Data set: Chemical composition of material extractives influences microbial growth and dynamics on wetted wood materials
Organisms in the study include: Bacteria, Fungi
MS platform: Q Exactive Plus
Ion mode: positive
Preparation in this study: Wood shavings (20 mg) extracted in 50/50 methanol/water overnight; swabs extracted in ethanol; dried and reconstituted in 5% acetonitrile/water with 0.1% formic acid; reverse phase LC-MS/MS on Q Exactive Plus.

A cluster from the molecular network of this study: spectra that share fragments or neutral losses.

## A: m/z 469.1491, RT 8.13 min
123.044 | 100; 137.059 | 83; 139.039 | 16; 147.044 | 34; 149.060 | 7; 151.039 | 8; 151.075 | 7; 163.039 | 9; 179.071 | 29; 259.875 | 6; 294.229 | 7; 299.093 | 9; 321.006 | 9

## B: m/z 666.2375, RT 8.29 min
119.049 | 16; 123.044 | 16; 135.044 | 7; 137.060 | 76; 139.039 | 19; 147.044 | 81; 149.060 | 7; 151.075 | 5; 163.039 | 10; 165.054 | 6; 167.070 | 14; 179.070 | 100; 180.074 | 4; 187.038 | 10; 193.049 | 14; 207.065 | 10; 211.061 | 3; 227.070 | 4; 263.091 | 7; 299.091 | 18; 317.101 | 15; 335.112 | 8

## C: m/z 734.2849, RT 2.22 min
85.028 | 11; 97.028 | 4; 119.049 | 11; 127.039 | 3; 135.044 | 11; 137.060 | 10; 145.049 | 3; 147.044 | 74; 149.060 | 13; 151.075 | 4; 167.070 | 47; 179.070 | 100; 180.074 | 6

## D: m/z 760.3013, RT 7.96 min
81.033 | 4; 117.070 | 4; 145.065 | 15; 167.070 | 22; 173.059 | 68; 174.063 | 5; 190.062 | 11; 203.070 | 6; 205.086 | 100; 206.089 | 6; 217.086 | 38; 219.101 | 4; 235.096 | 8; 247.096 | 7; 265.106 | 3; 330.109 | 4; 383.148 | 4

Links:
D - C: 26.016 (+C2H2)
C - B: 68.047 (+CH8O3)
B - A: 197.088 (+C6H15NO6)

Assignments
D: C34H46O18, seen as [M+NH4]+. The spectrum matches Eleutheroside E, COc1cc(C2OCC3C(c4cc(OC)c(OC5OC(CO)C(O)C(O)C5O)c(OC)c4)OCC23)cc(OC)c1OC1OC(CO)C(O)C(O)C1O (MSI level 2). Stereochemistry is not determined.
C: Ion C32H48NO18+, likely [M+NH4]+ of C32H44O18; structure open.
B: Ion C31H40NO15+, likely [M+NH4]+ of C31H36O15; structure open. Estimated probability 0.96.
A: Ion C25H25O9+, likely [M+H]+ of C25H24O9; structure open.
